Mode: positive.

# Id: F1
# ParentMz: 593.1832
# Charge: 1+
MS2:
- peak 137.0598 3 (C8H9O2+)
- peak 152.9922 2
- peak 167.0312 3 (C6H8NaO4+)
- peak 205.0470 55 (C9H10NaO4+)
- peak 233.0418 3 (C10H10NaO5+)
- peak 235.0580 4 (C10H12NaO5+)
- peak 250.0808 30 (C11H15NaO5+•)
- peak 251.0883 23 (C11H16NaO5+)
- peak 365.0849 17 (C15H18NaO9+)
- peak 391.4666 3
- peak 400.1816 3
- peak 593.1838 100 (C26H34NaO14+ precursor)
Annotation: Ion C26H34NaO14+, likely [M+Na]+ of C26H34O14; structure open. Eluted at 2.7 min.
Structure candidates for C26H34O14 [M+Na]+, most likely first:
- COc1cc(C(=O)OCC2OC(Oc3c(OC)cc(CC(O)CO)cc3OC)C(O)C(O)C2O)cc(OC)c1O (in silico): 0.11
- not listed: 0.89

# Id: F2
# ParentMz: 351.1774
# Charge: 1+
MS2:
- peak 81.0698 1 (C6H9+)
- peak 95.0489 2 (C6H7O+)
- peak 99.0439 1 (C5H7O2+)
- peak 105.0699 1 (C8H9+)
- peak 139.0756 1 (C8H11O2+)
- peak 161.0966 1 (C11H13O+)
- peak 167.0703 1 (C9H11O3+)
- peak 167.1059 1 (C10H15O2+)
- peak 175.2059 1
- peak 219.1012 2
- peak 225.0908 1
- peak 243.1022 1
- peak 283.0950 1
- peak 293.1358 4 (C14H22NaO5+)
- peak 315.1593 1
- peak 319.1184 2
- peak 333.1297 1
- peak 333.1641 1
- peak 351.1781 100 (C17H28NaO6+ precursor)
Annotation: Composition C17H28NaO6+; not identified further. Eluted at 2.7 min.

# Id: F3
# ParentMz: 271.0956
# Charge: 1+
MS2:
- peak 55.0182 3
- peak 91.0541 15 (C7H7+)
- peak 95.0489 3
- peak 107.0489 6 (C7H7O+)
- peak 119.0490 16 (C8H7O+)
- peak 121.0645 7 (C8H9O+)
- peak 123.0438 2
- peak 137.0596 10 (C8H9O2+)
- peak 141.0700 10 (C11H9+)
- peak 151.0393 3
- peak 153.0698 21 (C12H9+)
- peak 155.0855 20 (C12H11+)
- peak 165.0698 72 (C13H9+)
- peak 166.0724 4
- peak 168.0570 7
- peak 181.0648 12 (C13H9O+)
- peak 182.0718 6
- peak 183.0803 67 (C13H11O+)
- peak 184.0835 3
- peak 193.0641 25 (C14H9O+)
- peak 196.0509 6
- peak 197.0595 2
- peak 200.0816 4
- peak 207.0433 7
- peak 209.0590 5 (C14H9O2+)
- peak 210.0668 2
- peak 211.0753 74 (C14H11O2+)
- peak 212.0821 10 (C14H12O2+•)
- peak 213.0906 5 (C14H13O2+)
- peak 221.0598 18 (C15H9O2+)
- peak 225.0905 6 (C15H13O2+)
- peak 228.0777 8 (C14H12O3+•)
- peak 239.0702 16 (C15H11O3+)
- peak 242.0939 8 (C15H14O3+•)
- peak 243.1007 6 (C15H15O3+)
- peak 271.0957 100 (C16H15O4+ precursor)
Annotation: Composition C16H15O4+; not identified further. Class: Stilbenes. Eluted at 2.6 min.

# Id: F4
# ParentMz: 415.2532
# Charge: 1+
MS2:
- peak 87.0441 6 (C4H7O2+)
- peak 89.0596 100 (C4H9O2+ from *CCOCCO)
- peak 133.0858 49 (C6H13O3+ from *CCOCCOCCO)
- peak 145.0491 3
- peak 177.1114 5 (C8H17O4+ from *CCOCCOCCOCCO)
- peak 202.1070 3
- peak 359.8104 3
Annotation: Best structure, with high confidence: Nonaethylene glycol, OCCOCCOCCOCCOCCOCCOCCOCCOCCO (C18H38O10, [M+H]+). Class: Organooxygen compounds. Eluted at 2.6 min.
Structure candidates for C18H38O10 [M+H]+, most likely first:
- Nonaethylene glycol, OCCOCCOCCOCCOCCOCCOCCOCCOCCO: 0.92
- not listed: 0.08

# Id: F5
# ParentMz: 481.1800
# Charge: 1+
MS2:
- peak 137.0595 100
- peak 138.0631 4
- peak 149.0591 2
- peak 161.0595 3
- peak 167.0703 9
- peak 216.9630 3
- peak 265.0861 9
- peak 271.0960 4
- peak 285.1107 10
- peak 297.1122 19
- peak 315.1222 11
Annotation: Unassigned. Eluted at 2.7 min.

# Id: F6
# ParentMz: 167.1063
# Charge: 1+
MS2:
- peak 55.0183 16 (C3H3O+)
- peak 55.0547 11 (C4H7+)
- peak 67.0545 12 (C5H7+)
- peak 69.0337 20 (C4H5O+)
- peak 69.0701 10 (C5H9+)
- peak 71.0494 15 (C4H7O+)
- peak 79.0543 42 (C6H7+)
- peak 81.0699 38 (C6H9+)
- peak 83.0491 12 (C5H7O+)
- peak 84.9599 18
- peak 91.0542 12 (C7H7+)
- peak 93.0698 50 (C7H9+)
- peak 95.0490 14 (C6H7O+)
- peak 95.0853 27 (C7H11+)
- peak 97.0646 13 (C6H9O+)
- peak 105.0699 13 (C8H9+)
- peak 107.0490 30 (C7H7O+)
- peak 107.0854 100 (C8H11+)
- peak 109.0529 13
- peak 109.0647 57 (C7H9O+)
- peak 111.0803 11 (C7H11O+)
- peak 121.0648 35 (C8H9O+)
- peak 121.1011 85
- peak 123.0440 21 (C7H7O2+)
- peak 123.0802 16
- peak 124.0521 14 (C7H8O2+•)
- peak 125.0598 33 (C7H9O2+)
- peak 125.0960 33
- peak 131.0853 12 (C10H11+)
- peak 135.0439 10
- peak 139.1117 18 (C9H15O+)
- peak 149.0600 22
- peak 149.0960 43 (C10H13O+)
- peak 152.0466 11
- peak 157.0499 19
- peak 167.1065 71 (C10H15O2+ precursor)
Annotation: Composition C10H15O2+; not identified further. Eluted at 2.6 min.

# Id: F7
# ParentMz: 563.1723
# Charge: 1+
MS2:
- peak 205.0466 44 (C9H10NaO4+)
- peak 219.0649 4 (C12H11O4+)
- peak 247.9327 4
- peak 250.0786 25
- peak 251.0890 19 (C11H16NaO5+)
- peak 335.0727 7 (C14H16NaO8+)
- peak 361.2469 4
- peak 563.1736 100 (C25H32NaO13+ precursor)
Annotation: Ion C25H32NaO13+, likely [M+Na]+ of C25H32O13; structure open. Eluted at 2.7 min.

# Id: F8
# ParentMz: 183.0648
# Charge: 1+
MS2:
- peak 53.0390 5 (C4H5+)
- peak 55.0183 2 (C3H3O+)
- peak 67.0545 4 (C5H7+)
- peak 81.0698 3
- peak 95.0490 74 (C6H7O+)
- peak 95.0854 4
- peak 96.0523 3
- peak 97.0648 2
- peak 99.0439 10
- peak 109.0647 2
- peak 119.0855 2
- peak 123.0439 100 (C7H7O2+)
- peak 123.0801 6
- peak 124.0470 3
- peak 125.0596 3
- peak 137.0957 4
- peak 140.0466 29 (C7H8O3+•)
- peak 155.0701 26 (C8H11O3+)
- peak 155.1060 2
- peak 165.0909 5
- peak 183.0663 8 (C9H11O4+ precursor)
Annotation: Putatively Syringaldehyde (C9H10O4, [M+H]+): COc1cc(C=O)cc(OC)c1O. Belongs to Benzenoids > Phenols. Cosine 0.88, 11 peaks. Eluted at 2.7 min.

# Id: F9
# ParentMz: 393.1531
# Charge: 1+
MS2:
- peak 73.0286 53 (C3H5O2+)
- peak 110.0358 3
- peak 111.0442 3
- peak 125.0596 91 (C7H9O2+)
- peak 137.0595 10 (C8H9O2+)
- peak 147.0443 3
- peak 149.0598 9 (C9H9O2+)
- peak 151.0389 100 (C8H7O3+)
- peak 151.0757 3
- peak 152.0425 3
- peak 161.0600 3
- peak 163.0759 2
- peak 167.0708 2
- peak 179.0701 71 (C10H11O3+)
- peak 181.0483 4
- peak 189.0343 3
- peak 197.0806 83 (C10H13O4+)
- peak 295.2648 3
- peak 347.1106 4
Annotation: Composition C20H25O8+; not identified further. Class: Organooxygen compounds. Eluted at 2.6 min.

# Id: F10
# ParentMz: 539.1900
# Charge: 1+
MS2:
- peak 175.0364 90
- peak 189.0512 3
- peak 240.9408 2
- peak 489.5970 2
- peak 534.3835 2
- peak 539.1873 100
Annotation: Unknown. Eluted at 2.6 min.

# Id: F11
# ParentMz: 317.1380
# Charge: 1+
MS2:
- peak 91.0541 7 (C7H7+)
- peak 105.0698 4
- peak 109.0646 4 (C7H9O+)
- peak 119.0491 10 (C8H7O+)
- peak 121.0644 19 (C8H9O+)
- peak 123.0440 17 (C7H7O2+)
- peak 129.0697 11 (C10H9+)
- peak 137.0596 100 (C8H9O2+)
- peak 147.0444 15 (C9H7O2+)
- peak 147.0805 10 (C10H11O+)
- peak 149.0596 46 (C9H9O2+)
- peak 150.0673 11 (C9H10O2+•)
- peak 151.0753 69 (C9H11O2+)
- peak 157.0644 5 (C11H9O+)
- peak 165.0544 9 (C9H9O3+)
- peak 175.0751 46 (C11H11O2+)
- peak 177.0548 25 (C10H9O3+)
- peak 189.0908 3
- peak 193.0855 4 (C11H13O3+)
- peak 195.0808 3
- peak 211.0759 9 (C14H11O2+)
- peak 213.0906 13 (C14H13O2+)
- peak 221.0605 5 (C15H9O2+)
- peak 221.0962 8 (C16H13O+)
- peak 225.0898 4
- peak 239.0703 13 (C15H11O3+)
- peak 241.0854 11 (C15H13O3+)
- peak 253.0858 11 (C16H13O3+)
- peak 253.1234 4
- peak 258.0887 4
- peak 271.0964 22 (C16H15O4+)
- peak 273.1122 9 (C16H17O4+)
- peak 284.1000 4
- peak 299.0907 18
- peak 299.1272 12 (C18H19O4+)
- peak 317.1351 8 (C18H21O5+ precursor)
Annotation: Composition C18H21O5+; not identified further. Eluted at 2.6 min.

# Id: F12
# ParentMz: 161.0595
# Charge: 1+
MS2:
- peak 55.0183 5 (C3H3O+)
- peak 79.0543 8 (C6H7+)
- peak 91.0541 9 (C7H7+)
- peak 103.0541 12 (C8H7+)
- peak 105.0698 100 (C8H9+)
- peak 106.0731 4
- peak 115.0541 17 (C9H7+)
- peak 118.0412 7
- peak 119.0854 11
- peak 131.0491 3
- peak 133.0646 52 (C9H9O+)
- peak 133.1010 11
- peak 134.0681 2
- peak 143.0853 4
- peak 161.0596 21 (C10H9O2+ precursor)
Annotation: Composition C10H9O2+; not identified further. May be an in-source fragment. Eluted at 2.7 min.

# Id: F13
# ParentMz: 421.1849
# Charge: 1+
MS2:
- peak 107.0490 14 (C7H7O+)
- peak 121.0647 14 (C8H9O+)
- peak 123.0438 11 (C7H7O2+)
- peak 129.0698 13 (C10H9+)
- peak 137.0596 26 (C8H9O2+)
- peak 147.0439 32 (C9H7O2+)
- peak 147.0803 11 (C10H11O+)
- peak 149.0597 24 (C9H9O2+)
- peak 151.0753 6 (C9H11O2+)
- peak 153.0543 19 (C8H9O3+)
- peak 157.0648 16 (C11H9O+)
- peak 161.0598 7 (C10H9O2+)
- peak 163.0755 9 (C10H11O2+)
- peak 167.0702 82 (C9H11O3+)
- peak 175.0752 100 (C11H11O2+)
- peak 179.0701 6 (C10H11O3+)
- peak 180.0779 9
- peak 181.0857 84 (C10H13O3+)
- peak 193.0858 11 (C11H13O3+)
- peak 195.0800 5 (C14H11O+)
- peak 241.0864 5 (C15H13O3+)
- peak 243.1014 5 (C15H15O3+)
- peak 251.1063 6
- peak 269.0804 10
- peak 271.0957 14 (C16H15O4+)
- peak 279.1008 6
- peak 283.0957 7
- peak 288.0991 7
- peak 297.1102 7
- peak 301.1064 21 (C17H17O5+)
- peak 329.1378 14 (C19H21O5+)
- peak 332.1239 9
- peak 345.1326 7 (C19H21O6+)
- peak 346.1411 27 (C19H22O6+•)
- peak 347.1487 33 (C19H23O6+)
- peak 421.1826 9 (C22H29O8+ precursor)
Annotation: Ion C22H29O8+, likely [M+H]+ of C22H28O8; structure open. Eluted at 2.7 min.

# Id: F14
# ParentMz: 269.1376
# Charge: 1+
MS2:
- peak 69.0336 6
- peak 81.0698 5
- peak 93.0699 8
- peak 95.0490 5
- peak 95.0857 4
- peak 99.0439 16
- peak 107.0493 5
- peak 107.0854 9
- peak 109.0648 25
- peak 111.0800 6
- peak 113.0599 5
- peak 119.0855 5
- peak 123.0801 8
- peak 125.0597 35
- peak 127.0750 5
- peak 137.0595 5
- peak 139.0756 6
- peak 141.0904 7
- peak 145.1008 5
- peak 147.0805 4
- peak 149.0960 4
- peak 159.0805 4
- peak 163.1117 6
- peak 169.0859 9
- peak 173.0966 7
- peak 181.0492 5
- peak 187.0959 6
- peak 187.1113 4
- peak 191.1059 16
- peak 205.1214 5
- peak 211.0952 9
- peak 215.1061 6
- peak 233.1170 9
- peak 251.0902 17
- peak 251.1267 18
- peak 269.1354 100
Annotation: Unassigned. Eluted at 2.6 min.

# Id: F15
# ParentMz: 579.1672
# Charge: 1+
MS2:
- peak 65.0896 2
- peak 72.9206 2
- peak 123.0440 2 (C7H7O2+)
- peak 175.0356 2 (C8H8NaO3+)
- peak 205.0472 39 (C9H10NaO4+)
- peak 220.0341 2
- peak 236.0647 13 (C10H13NaO5+•)
- peak 237.0729 21 (C10H14NaO5+)
- peak 365.0854 14 (C17H17O9+)
- peak 579.1663 100 (C25H32NaO14+ precursor)
Annotation: Ion C25H32NaO14+, likely [M+Na]+ of C25H32O14; structure open. Class: Tannins. Eluted at 2.6 min.
Structure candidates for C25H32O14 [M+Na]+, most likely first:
- COc1cc(C(O)C(O)CO)ccc1OC1OC(COC(=O)c2cc(OC)c(O)c(OC)c2)C(O)C(O)C1O (in silico): 0.15
- COc1cc(C(=O)OCC2OC(Oc3c(OC)cc(C(O)CO)cc3OC)C(O)C(O)C2O)cc(OC)c1O (in silico): 0.03
- not listed: 0.82

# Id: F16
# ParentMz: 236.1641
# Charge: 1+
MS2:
- peak 71.0493 4 (C4H7O+)
- peak 87.0440 28 (C4H7O2+)
- peak 95.0490 3 (C6H7O+)
- peak 97.0645 3 (C6H9O+)
- peak 99.0440 27 (C5H7O2+)
- peak 107.0856 4 (C8H11+)
- peak 109.0645 4 (C7H9O+)
- peak 119.0850 2
- peak 121.0646 5 (C8H9O+)
- peak 121.1009 2
- peak 135.0804 3
- peak 149.0958 7 (C10H13O+)
- peak 150.1276 81 (C10H16N+)
- peak 151.1310 5
- peak 159.0802 4 (C11H11O+)
- peak 161.0958 3
- peak 163.1113 3
- peak 173.0958 2
- peak 175.1119 3
- peak 177.0909 4 (C11H13O2+)
- peak 191.1064 2
- peak 219.1017 4
- peak 219.1383 6 (C14H19O2+)
- peak 236.1643 100 (C14H22NO2+ precursor)
Annotation: Composition C14H22NO2+; not identified further. Eluted at 2.6 min.

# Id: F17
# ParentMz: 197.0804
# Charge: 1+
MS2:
- peak 55.0183 4
- peak 67.0544 3
- peak 69.0338 4
- peak 71.0492 3
- peak 73.0286 28 (C3H5O2+)
- peak 79.0544 4
- peak 81.0699 12 (C6H9+)
- peak 91.0540 17 (C7H7+)
- peak 93.0700 6 (C7H9+)
- peak 95.0491 11 (C6H7O+)
- peak 95.0855 6 (C7H11+)
- peak 97.0647 6 (C6H9O+)
- peak 107.0490 8 (C7H7O+)
- peak 107.0854 7 (C8H11+)
- peak 108.0524 4
- peak 109.0646 41 (C7H9O+)
- peak 109.1008 6 (C8H13+)
- peak 111.0805 6 (C7H11O+)
- peak 113.0595 3
- peak 119.0855 6 (C9H11+)
- peak 123.0437 3
- peak 125.0596 30 (C7H9O2+)
- peak 133.0284 17 (C8H5O2+)
- peak 133.1014 6
- peak 137.0596 80 (C8H9O2+)
- peak 137.0960 12
- peak 151.0389 100 (C8H7O3+)
- peak 151.0755 10 (C9H11O2+)
- peak 151.1115 11
- peak 164.0783 3
- peak 165.0548 27 (C9H9O3+)
- peak 167.0704 3
- peak 179.0699 32 (C10H11O3+)
- peak 179.1066 10
- peak 182.0571 6
- peak 197.0804 33 (C10H13O4+ precursor)
Annotation: Composition C10H13O4+; not identified further. Eluted at 2.6 min.

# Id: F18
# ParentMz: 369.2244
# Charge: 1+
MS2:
- peak 351.1763 3
- peak 351.2144 10 (C18H32NaO5+)
- peak 352.2183 1
- peak 369.2249 100 (C18H34NaO6+ precursor)
Annotation: Ion C18H34NaO6+, likely [M+Na]+ of C18H34O6; structure open. Eluted at 2.6 min.
Structure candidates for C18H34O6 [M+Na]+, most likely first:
- Phloionic acid, O=C(O)CCCCCCCC(O)C(O)CCCCCCCC(=O)O: 0.14
- 13-(2,3-dihydroxycyclopentyl)-6,7-dihydroxytridecanoic acid, O=C(O)CCCCC(O)C(O)CCCCCCC1CCC(O)C1O: 0.03
- not listed: 0.83

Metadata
Source: Homo sapiens
MS platform: Q Exactive
Study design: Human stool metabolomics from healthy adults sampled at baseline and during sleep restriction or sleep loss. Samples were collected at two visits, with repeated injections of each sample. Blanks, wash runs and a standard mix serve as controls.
Extract: ethanol-water (9:1)
Method: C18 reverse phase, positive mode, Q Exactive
Treatment: sleep restriction/sleep loss
Time: visit 1
Material: stool
Title: ONR Primary - Stool
MassIVE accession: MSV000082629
